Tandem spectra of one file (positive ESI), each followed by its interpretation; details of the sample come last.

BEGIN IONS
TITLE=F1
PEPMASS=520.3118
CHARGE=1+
69.0705 100 C5H9+
70.0738 6
74.0970 17
87.0809 4
95.0861 3
97.0652 3
115.0756 6 C6H11O2+
129.0911 57 C7H13O2+
130.0945 5
157.0860 25 C8H13O3+
END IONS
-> C25H46NO10+; most likely C25H42O10 as [M+NH4]+. No structure assigned. Observed at 9.8 min.
Chance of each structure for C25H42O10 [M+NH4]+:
- CCC(C)C(OC(C)=O)C(=O)OC(C(=O)OC(C(=O)OC(C(=O)O)C(C)C)C(C)CC)C(C)CC (in silico) (10%)
- other (90%)

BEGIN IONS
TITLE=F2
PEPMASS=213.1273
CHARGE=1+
131.0856 6
143.0856 11 C11H11+ loss of C4H6O
145.1011 8
157.1013 10 C12H13+ loss of C3H4O
159.0804 6 C11H11O+ loss of C4H6
159.1171 7
171.0804 80 C12H11O+ loss of C3H6
171.1162 9 C13H15+ loss of C2H2O
172.0838 11
213.1273 100 C15H17O+ (precursor)
END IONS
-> The ion is C15H17O+. Observed at 9.9 min.

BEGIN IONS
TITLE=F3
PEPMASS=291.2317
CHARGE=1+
69.0705 42 C5H9+
81.0704 76 C6H9+
95.0859 80 C7H11+ loss of C12H20O2
99.0444 47 C5H7O2+ loss of C14H24
107.0859 48 C8H11+ loss of C11H20O2
109.1015 55 C8H13+ loss of C11H18O2
121.1013 47
149.1325 56 C11H17+ loss of C8H14O2
217.1587 44 C15H21O+ loss of C4H10O
273.2210 100 C19H29O+ loss of H2O
END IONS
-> The ion is C19H31O2+. Observed at 10.0 min.

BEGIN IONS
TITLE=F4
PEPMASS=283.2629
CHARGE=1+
55.0549 44 C4H7+
67.0548 36 C5H7+
69.0705 77 C5H9+
81.0704 89 C6H9+
83.0860 56 C6H11+
95.0859 100 C7H11+ loss of C11H24O2
107.0858 39 C8H11+ loss of C10H24O2
109.1014 63 C8H13+ loss of C10H22O2
133.1011 39
283.2625 63 C18H35O2+ (precursor)
END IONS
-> The ion is C18H35O2+. Observed at 10.0 min.

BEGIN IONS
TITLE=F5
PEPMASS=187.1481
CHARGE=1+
105.0702 17 C8H9+ loss of C6H10
117.0701 24 C9H9+ loss of C5H10
119.0856 29 C9H11+ loss of C5H8
131.0856 28
133.1012 24
145.1012 88
147.0805 35
159.1169 25
172.1247 15 C13H16+•
187.1480 100 C14H19+ (precursor)
END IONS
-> The ion is C14H19+. Observed at 10.1 min.

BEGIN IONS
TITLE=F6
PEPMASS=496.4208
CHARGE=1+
57.0705 5 C4H9+
69.0705 3
74.0970 15
88.0762 4
89.0601 100
90.0635 5
133.0859 47
134.0892 3
177.1120 11
283.1748 12 C12H27O7+
END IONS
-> C26H58NO7+; most likely C26H54O7 as [M+NH4]+. No structure assigned. Class: Organooxygen compounds. Observed at 10.1 min.
Chance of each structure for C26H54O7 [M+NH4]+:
- 3,6,9,12,15,18-Hexaoxadotriacontan-1-ol, CCCCCCCCCCCCCCOCCOCCOCCOCCOCCOCCO (30%)
- CCCCCCCCCCCCC(C)OCCOCCOCCOCCOCCOCCO (in silico) (7%)
- other (63%)

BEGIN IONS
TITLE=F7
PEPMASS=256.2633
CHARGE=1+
57.0705 12 C4H9+ loss of C12H25NO
69.0704 3 C5H9+ loss of C11H25NO
71.0861 5 C5H11+ loss of C11H23NO
74.0606 5 C3H8NO+ loss of C13H26
83.0860 2 C6H11+ loss of C10H23NO
85.1017 1 C6H13+ loss of C10H21NO
88.0761 19 C4H10NO+ loss of C12H24
102.0915 10 C5H12NO+ loss of C11H22
116.1070 3 C6H14NO+ loss of C10H20
256.2630 100 C16H34NO+ (precursor)
END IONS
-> Neutral formula C16H33NO ([M+H]+); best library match Palmitamide, SMILES CCCCCCCCCCCCCCCC(N)=O. Chain, branch and double-bond positions are not determined. Class: Fatty Acyls. Observed at 10.1 min.

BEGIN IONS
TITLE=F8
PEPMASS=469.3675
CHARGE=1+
95.0859 22 C7H11+
107.0858 25 C8H11+
109.1014 27 C8H13+
119.0857 23 C9H11+
121.1013 31
161.1325 24 C12H17+
163.1118 32 C11H15O+
177.1274 39 C12H17O+
315.2318 57 C21H31O2+ loss of C10H18O
469.3682 100 C31H49O3+ (precursor)
END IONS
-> The ion is C31H49O3+. Class: Prenol lipids. Observed at 10.1 min.

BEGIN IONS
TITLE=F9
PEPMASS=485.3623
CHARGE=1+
74.0970 20
95.0859 12 C7H11+
121.1013 38
137.1325 37 C10H17+
153.1274 12 C10H17O+
163.1116 19 C11H15O+
317.2108 100 C20H29O3+ loss of C11H20O
318.2142 21
453.3361 15 C30H45O3+ loss of CH4O
485.3561 14
END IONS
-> The ion is C31H49O4+. Observed at 10.2 min.

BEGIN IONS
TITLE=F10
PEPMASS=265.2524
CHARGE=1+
55.0549 48 C4H7+
57.0705 34 C4H9+
67.0549 37 C5H7+ loss of C13H26O
69.0705 100 C5H9+ loss of C13H24O
81.0704 63 C6H9+ loss of C12H24O
83.0860 83 C6H11+ loss of C12H22O
95.0859 73 C7H11+ loss of C11H22O
97.1015 70 C7H13+ loss of C11H20O
109.1014 38 C8H13+ loss of C10H20O
265.2520 49 C18H33O+ (precursor)
END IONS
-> C18H33O+; most likely C18H34O2 as [M+H-H2O]+. No structure assigned. Observed at 10.2 min.

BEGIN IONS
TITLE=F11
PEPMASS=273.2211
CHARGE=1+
55.0549 8 C4H7+
81.0704 6 C6H9+ loss of C13H20O
95.0859 7 C7H11+ loss of C12H18O
97.1015 26 C7H13+ loss of C12H16O
109.1015 13 C8H13+ loss of C11H16O
125.0962 9 C8H13O+ loss of C11H16
161.1325 6 C12H17+ loss of C7H12O
177.1273 26 C12H17O+ loss of C7H12
191.1429 14 C13H19O+ loss of C6H10
273.2209 100 C19H29O+ (precursor)
END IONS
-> The ion is C19H29O+. Observed at 10.2 min.

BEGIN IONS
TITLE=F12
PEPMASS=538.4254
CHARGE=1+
57.0706 13 C4H9+
69.0705 6 C5H9+
74.0970 100
88.0761 11
89.0602 13
95.0859 6 C7H11+
109.1015 6 C8H13+
121.1012 5
133.0862 7
338.3413 15 C22H44NO+
END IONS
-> The ion is C35H56NO3+. Observed at 10.2 min.

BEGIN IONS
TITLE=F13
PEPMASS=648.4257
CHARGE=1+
74.0970 65
123.1169 24
187.1117 32 C13H15O+
211.1479 14 C16H19+
253.1948 28 C19H25+
271.2054 30 C19H27O+
299.2001 16 C20H27O2+
315.1952 40 C20H27O3+
317.2107 100 C20H29O3+
318.2141 24
END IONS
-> The ion is C40H58NO6+. Class: Prenol lipids. Observed at 10.2 min.

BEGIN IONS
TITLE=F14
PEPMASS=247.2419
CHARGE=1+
67.0549 44 C5H7+ loss of C13H24
81.0704 73 C6H9+ loss of C12H22
93.0703 71 C7H9+ loss of C11H22
95.0859 74 C7H11+ loss of C11H20
107.0858 63 C8H11+ loss of C10H20
109.1015 41 C8H13+ loss of C10H18
121.1013 93
135.1168 100
149.1325 57 C11H17+ loss of C7H14
247.2418 84 C18H31+ (precursor)
END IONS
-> The ion is C18H31+. Observed at 10.3 min.

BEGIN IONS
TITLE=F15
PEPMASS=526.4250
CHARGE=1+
57.0705 10 C4H9+
74.0970 100 C4H12N+
75.1003 4
81.0704 6 C6H9+
89.0601 17
95.0859 6 C7H11+
107.0857 4
109.1014 5 C8H13+
121.1013 4
133.0862 7
END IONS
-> The ion is C34H56NO3+. Observed at 10.3 min.

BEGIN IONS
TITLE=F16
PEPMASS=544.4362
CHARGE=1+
57.0705 11 C4H9+
74.0970 100
81.0704 6 C6H9+
93.0702 5 C7H9+
95.0859 7 C7H11+
107.0860 6 C8H11+
109.1014 6 C8H13+
121.1013 6
133.1012 5
135.1168 7
END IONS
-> The ion is C34H58NO4+. Observed at 10.3 min.

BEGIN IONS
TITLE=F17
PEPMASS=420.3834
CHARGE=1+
57.0706 20 C4H9+
74.0970 100
81.0704 15 C6H9+
89.0601 15
95.0859 14 C7H11+
109.1013 15 C8H13+
121.1013 14
133.1011 13
135.1168 14
197.1323 18 C15H17+
END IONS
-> The ion is C27H50NO2+. Observed at 10.3 min.

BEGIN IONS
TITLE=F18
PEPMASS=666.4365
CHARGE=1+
57.0705 17 C4H9+
74.0970 100 C4H12N+
95.0859 8 C7H11+
109.1015 8 C8H13+
141.0157 21
173.1324 12
211.1481 8 C16H19+
253.1948 10 C19H25+
269.1897 10 C19H25O+
271.2051 10 C19H27O+
END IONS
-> The ion is C40H60NO7+. Another ion of the same compound would help confirm this. Observed at 10.3 min.

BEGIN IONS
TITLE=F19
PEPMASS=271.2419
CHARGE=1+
81.0704 54 C6H9+ loss of C14H22
95.0859 70 C7H11+ loss of C13H20
109.1014 93 C8H13+ loss of C12H18
121.1013 55
145.1011 45
147.0804 41
147.1169 51
149.0961 57
159.1170 46
271.2417 100 C20H31+ (precursor)
END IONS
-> The ion is C20H31+. Observed at 10.4 min.

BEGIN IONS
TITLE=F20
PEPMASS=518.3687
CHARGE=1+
57.0705 12 C4H9+
69.0705 6 C5H9+
74.0970 100
81.0705 7 C6H9+
95.0859 8 C7H11+
109.1014 7 C8H13+
121.1014 6
159.0652 42 C7H11O4+
309.2784 9 C20H37O2+
381.3002 12 C23H41O4+ loss of C4H11NO4
END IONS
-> The ion is C27H52NO8+. Observed at 10.5 min.

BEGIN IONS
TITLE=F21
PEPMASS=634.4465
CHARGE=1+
57.0706 13 C4H9+
74.0970 100
123.1169 31
141.0155 9
209.1166 9 C12H17O3+
211.1481 10 C16H19+
253.1949 20 C19H25+
271.2051 20 C19H27O+
299.2005 8 C20H27O2+
317.2107 30 C20H29O3+
END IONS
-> The ion is C40H60NO5+. Class: Prenol lipids. Observed at 10.6 min.

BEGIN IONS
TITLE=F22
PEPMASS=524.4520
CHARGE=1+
57.0706 16 C4H9+
71.0860 5 C5H11+
74.0970 100
75.1003 4
85.1015 3
89.0602 55
95.0860 4
133.0861 31
177.1120 5
327.2012 3
END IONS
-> The ion is C28H62NO7+. Observed at 10.6 min.

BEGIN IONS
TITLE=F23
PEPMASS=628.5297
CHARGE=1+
57.0705 12 C4H9+
74.0970 100
75.1004 4
81.0703 3
89.0601 8
95.0859 4
107.0858 3
109.1014 4
133.0859 4
191.1794 15 C14H23+
END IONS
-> The ion is C40H70NO4+. Observed at 10.7 min.

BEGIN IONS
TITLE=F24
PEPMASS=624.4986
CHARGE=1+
57.0706 11 C4H9+
74.0970 100
75.1003 5
187.1119 4 C13H15O+
191.1794 3
283.2054 7 C20H27O+
358.1194 11
359.1226 2
373.1435 14
374.1471 4
END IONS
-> The ion is C40H66NO4+. Observed at 10.7 min.

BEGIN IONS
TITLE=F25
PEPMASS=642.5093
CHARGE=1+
57.0706 11 C4H9+
74.0970 100
75.1003 4
89.0602 3
109.1015 5 C8H13+
191.1792 3
271.2054 14 C19H27O+
272.2080 3
299.2005 5 C20H27O2+
317.2112 5 C20H29O3+
END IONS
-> The ion is C40H68NO5+. Observed at 10.8 min.

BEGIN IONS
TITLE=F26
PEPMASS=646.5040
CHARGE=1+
57.0706 11 C4H9+
74.0970 100
75.1003 4
95.0860 4 C7H11+
133.1012 5
191.1793 8 C14H23+
211.1482 6 C16H19+
253.1948 17 C19H25+
254.1978 4
299.2002 9 C20H27O2+
END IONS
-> The ion is C39H68NO6+. Observed at 10.8 min.

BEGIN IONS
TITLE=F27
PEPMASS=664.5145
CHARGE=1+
57.0705 12 C4H9+
74.0970 100 C4H12N+
75.1003 5
95.0860 5 C7H11+
191.1795 4 C14H23+
211.1479 5 C16H19+
253.1948 16 C19H25+
299.2001 7 C20H27O2+
358.1197 4
373.1424 5
END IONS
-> The ion is C39H70NO7+. Another ion of the same compound would help confirm this. Observed at 10.9 min.

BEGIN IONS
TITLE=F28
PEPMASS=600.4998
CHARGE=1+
57.0705 12 C4H9+
74.0969 100
75.1002 4
89.0601 10
95.0858 6 C7H11+
109.1013 6 C8H13+
121.1015 4
133.0860 6
191.1792 11 C14H23+
471.3016 5
END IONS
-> The ion is C38H66NO4+. Observed at 11.0 min.

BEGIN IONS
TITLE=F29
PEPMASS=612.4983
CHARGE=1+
57.0705 11 C4H9+
74.0970 100
75.1003 4
81.0703 4
89.0602 13
95.0860 5 C7H11+
109.1013 4
133.0861 6
173.1326 5
191.1793 5 C14H23+
END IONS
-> The ion is C39H66NO4+. Observed at 11.0 min.

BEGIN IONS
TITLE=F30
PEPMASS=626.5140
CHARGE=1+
57.0706 12 C4H9+
74.0970 100
75.1003 4
81.0704 4
89.0602 7
95.0861 5 C7H11+
109.1016 4 C8H13+
191.1794 15 C14H23+
253.1947 5 C19H25+
317.2085 9
END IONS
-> The ion is C40H68NO4+. Observed at 11.0 min.

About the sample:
Source given for the study: environmental samples
Instrument: Q Exactive HF
Preparation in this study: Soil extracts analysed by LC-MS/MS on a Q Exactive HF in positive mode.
Method: positive mode LC-MS/MS, Q Exactive HF
Material: forest soil
Setting: forest
Study: Tuebingen Forest Soil Meta-Metabolome
Tags: Soil, Meta-Metabolome
Repository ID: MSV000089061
